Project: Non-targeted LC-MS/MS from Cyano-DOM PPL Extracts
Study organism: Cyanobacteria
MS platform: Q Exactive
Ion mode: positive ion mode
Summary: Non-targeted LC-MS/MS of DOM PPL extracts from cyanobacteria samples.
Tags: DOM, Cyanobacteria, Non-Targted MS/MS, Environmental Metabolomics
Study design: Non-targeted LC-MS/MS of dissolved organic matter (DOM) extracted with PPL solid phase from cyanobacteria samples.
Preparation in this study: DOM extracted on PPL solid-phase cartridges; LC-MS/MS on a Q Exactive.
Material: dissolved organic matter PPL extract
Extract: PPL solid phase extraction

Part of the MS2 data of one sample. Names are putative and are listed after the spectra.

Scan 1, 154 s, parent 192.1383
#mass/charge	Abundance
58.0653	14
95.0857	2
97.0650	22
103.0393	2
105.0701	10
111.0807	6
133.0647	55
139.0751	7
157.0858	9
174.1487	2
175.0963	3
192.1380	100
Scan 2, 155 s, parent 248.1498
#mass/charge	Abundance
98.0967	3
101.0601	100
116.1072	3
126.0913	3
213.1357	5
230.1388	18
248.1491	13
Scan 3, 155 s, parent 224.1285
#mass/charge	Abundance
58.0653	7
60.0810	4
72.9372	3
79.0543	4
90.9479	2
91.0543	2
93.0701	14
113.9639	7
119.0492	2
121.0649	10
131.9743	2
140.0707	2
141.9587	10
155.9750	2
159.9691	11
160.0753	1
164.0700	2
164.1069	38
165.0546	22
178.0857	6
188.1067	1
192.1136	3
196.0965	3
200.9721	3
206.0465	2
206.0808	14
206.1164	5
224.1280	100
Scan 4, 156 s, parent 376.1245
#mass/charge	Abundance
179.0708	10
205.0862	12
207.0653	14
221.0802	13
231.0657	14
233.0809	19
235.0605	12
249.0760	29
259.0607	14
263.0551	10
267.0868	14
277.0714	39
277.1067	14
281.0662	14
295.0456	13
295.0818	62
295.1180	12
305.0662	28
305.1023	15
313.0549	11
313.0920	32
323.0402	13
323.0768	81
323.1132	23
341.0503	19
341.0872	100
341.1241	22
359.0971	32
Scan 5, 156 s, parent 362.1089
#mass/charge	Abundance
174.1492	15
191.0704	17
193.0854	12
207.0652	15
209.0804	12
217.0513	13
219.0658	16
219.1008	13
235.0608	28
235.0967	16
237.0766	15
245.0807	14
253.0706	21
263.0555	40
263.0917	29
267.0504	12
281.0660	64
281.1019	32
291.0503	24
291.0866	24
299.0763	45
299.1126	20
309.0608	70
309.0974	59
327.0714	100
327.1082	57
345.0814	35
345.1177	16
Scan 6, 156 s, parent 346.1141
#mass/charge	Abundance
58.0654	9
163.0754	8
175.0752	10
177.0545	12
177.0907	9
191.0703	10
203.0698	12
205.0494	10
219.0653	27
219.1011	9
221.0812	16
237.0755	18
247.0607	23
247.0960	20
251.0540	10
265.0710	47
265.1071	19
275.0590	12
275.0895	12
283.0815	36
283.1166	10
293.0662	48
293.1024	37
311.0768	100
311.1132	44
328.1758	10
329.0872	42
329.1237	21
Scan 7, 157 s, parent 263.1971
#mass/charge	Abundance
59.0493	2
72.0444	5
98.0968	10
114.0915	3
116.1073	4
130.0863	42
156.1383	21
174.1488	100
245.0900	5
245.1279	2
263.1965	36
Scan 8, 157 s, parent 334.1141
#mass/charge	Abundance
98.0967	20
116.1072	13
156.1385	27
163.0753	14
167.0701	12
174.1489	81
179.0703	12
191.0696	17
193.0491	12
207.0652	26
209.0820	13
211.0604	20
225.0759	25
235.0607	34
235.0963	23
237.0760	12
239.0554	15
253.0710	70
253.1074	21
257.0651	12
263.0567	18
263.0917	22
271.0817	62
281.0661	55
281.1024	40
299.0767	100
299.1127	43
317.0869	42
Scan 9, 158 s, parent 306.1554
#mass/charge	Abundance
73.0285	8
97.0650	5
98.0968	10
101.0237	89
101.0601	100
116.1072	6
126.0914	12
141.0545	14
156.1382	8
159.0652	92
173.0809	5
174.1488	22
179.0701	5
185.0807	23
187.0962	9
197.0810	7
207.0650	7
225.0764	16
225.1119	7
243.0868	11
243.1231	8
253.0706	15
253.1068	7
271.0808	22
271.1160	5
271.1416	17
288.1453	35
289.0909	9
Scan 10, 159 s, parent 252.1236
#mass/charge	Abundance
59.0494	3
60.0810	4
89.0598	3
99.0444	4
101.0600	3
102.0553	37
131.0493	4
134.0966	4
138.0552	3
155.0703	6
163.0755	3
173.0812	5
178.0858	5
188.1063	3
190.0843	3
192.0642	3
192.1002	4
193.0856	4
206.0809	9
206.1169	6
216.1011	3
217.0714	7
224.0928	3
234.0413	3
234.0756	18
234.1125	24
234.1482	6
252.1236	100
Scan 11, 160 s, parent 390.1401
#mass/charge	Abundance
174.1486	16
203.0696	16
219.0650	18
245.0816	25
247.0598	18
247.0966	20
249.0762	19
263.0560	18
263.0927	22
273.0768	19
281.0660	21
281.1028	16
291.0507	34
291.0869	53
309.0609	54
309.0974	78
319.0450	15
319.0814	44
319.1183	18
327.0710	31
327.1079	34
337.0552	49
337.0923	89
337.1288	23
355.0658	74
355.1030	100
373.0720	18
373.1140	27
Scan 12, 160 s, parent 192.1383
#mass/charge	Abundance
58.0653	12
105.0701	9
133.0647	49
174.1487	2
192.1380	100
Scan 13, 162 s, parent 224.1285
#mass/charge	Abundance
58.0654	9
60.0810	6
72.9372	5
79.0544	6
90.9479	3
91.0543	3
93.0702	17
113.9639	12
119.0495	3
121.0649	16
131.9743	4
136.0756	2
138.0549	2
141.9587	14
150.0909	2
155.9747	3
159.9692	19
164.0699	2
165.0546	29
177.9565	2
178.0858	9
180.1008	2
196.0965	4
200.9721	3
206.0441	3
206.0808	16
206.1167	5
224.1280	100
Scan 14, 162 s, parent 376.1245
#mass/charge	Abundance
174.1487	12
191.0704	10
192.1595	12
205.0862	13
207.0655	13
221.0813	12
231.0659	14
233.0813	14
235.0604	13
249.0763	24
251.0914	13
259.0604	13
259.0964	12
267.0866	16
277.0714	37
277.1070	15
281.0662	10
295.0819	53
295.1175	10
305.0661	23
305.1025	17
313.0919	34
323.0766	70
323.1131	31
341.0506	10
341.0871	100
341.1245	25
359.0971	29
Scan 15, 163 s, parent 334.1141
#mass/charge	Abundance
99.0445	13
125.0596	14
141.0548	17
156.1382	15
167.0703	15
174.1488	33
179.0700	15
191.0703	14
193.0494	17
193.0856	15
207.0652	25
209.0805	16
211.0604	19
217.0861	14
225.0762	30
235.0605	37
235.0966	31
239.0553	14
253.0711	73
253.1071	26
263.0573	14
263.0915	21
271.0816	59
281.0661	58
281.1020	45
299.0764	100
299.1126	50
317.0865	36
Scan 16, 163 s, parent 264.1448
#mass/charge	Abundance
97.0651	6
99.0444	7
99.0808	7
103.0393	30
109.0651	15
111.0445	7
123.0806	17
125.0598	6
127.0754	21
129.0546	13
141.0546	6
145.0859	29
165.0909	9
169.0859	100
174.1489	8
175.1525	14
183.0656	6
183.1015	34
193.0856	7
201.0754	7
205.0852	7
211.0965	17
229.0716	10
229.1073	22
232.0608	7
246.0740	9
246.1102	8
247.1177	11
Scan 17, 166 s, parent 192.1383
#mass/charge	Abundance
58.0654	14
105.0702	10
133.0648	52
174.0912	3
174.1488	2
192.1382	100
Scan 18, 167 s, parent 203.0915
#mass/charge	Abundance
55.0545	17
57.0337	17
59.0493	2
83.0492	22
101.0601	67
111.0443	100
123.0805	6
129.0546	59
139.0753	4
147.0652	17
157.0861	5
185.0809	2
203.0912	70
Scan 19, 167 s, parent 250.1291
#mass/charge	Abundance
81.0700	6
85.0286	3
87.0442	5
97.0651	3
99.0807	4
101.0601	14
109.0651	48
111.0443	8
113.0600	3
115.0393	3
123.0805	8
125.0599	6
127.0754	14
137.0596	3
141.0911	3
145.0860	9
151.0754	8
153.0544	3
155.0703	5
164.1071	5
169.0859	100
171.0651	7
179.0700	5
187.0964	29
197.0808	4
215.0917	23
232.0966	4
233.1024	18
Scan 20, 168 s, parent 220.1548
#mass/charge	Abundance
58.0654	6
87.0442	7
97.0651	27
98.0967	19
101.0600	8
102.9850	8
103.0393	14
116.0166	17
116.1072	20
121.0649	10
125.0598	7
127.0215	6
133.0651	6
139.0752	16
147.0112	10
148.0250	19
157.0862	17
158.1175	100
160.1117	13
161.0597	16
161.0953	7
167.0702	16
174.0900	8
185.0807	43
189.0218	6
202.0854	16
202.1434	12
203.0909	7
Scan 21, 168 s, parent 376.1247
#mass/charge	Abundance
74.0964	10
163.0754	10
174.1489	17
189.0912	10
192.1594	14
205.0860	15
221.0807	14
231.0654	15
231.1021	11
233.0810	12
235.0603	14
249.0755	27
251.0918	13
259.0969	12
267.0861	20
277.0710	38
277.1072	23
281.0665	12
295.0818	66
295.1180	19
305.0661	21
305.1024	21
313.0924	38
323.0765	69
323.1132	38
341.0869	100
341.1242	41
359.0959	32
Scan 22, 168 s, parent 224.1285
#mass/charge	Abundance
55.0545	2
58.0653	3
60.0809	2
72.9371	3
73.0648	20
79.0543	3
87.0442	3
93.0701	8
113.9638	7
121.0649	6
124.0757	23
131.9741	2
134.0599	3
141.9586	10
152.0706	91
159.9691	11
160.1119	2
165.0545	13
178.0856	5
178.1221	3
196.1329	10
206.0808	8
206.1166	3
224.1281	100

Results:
1 (192.1383): Composition C12H18NO+; not identified further.
Candidates for C12H18NO [M]+, with the chance of each: (4-acetylphenyl)methyl-trimethylazanium, CC(=O)c1ccc(C[N+](C)(C)C)cc1, p=40% | trimethyl-(2-oxo-1-phenylpropyl)azanium, CC(=O)C(c1ccccc1)[N+](C)(C)C, p=4% | not listed, p=56%
2 (248.1498): Composition C11H22NO5+; not identified further.
3 (224.1285): Composition C12H18NO3+; not identified further.
4 (376.1245): C15H22NO10+; most likely C15H18O10 as [M+NH4]+. No structure assigned.
5 (362.1089): C14H20NO10+; most likely C14H16O10 as [M+NH4]+. No structure assigned.
6 (346.1141): C14H20NO9+; most likely C14H16O9 as [M+NH4]+. No structure assigned.
7 (263.1971): C12H27N2O4+; most likely C12H26N2O4 as [M+H]+. No structure assigned.
8 (334.1141): Composition C13H20NO9+; not identified further.
9 (306.1554): Composition C13H24NO7+; not identified further.
10 (252.1236): C13H18NO4+; most likely C13H17NO4 as [M+H]+. No structure assigned.
11 (390.1401): C16H24NO10+; most likely C16H20O10 as [M+NH4]+. No structure assigned.
12 (192.1383): Composition C12H18NO+; not identified further.
Candidates for C12H18NO [M]+, with the chance of each: (4-acetylphenyl)methyl-trimethylazanium, CC(=O)c1ccc(C[N+](C)(C)C)cc1, p=30% | not listed, p=70%
13 (224.1285): Composition C12H18NO3+; not identified further.
14 (376.1245): C15H22NO10+; most likely C15H18O10 as [M+NH4]+. No structure assigned.
15 (334.1141): C13H20NO9+; most likely C13H16O9 as [M+NH4]+. No structure assigned.
16 (264.1448): C11H22NO6+; most likely C11H18O6 as [M+NH4]+. No structure assigned.
17 (192.1383): Composition C12H18NO+; not identified further.
Candidates for C12H18NO [M]+, with the chance of each: (4-acetylphenyl)methyl-trimethylazanium, CC(=O)c1ccc(C[N+](C)(C)C)cc1, p=30% | not listed, p=70%
18 (203.0915): C9H15O5+; most likely C9H14O5 as [M+H]+. No structure assigned.
Candidates, with the chance of each: 6-(2,3-dihydroxypropoxy)-6-oxohexanoic acid, O=C(O)CCCCC(=O)OCC(O)CO as [M+H-H2O]+, p=9% | 6-(oxiran-2-ylmethoxy)-6-oxohexanoic acid, O=C(O)CCCCC(=O)OCC1CO1 as [M+H]+, p=3% | O=C1CCCCC(=O)OCC(O)CO1 as [M+H]+ (in silico), p=3% | not listed, p=85%
19 (250.1291): Composition C10H20NO6+; not identified further.
20 (220.1548): C10H22NO4+; most likely C10H21NO4 as [M+H]+. No structure assigned.
Candidates for C10H21NO4 [M+H]+, with the chance of each: Miglustat, CCCCN1CC(O)C(O)C(O)C1CO, p=40% | not listed, p=60%
21 (376.1247): C15H22NO10+; most likely C15H18O10 as [M+NH4]+. No structure assigned.
22 (224.1285): Composition C12H18NO3+; not identified further.
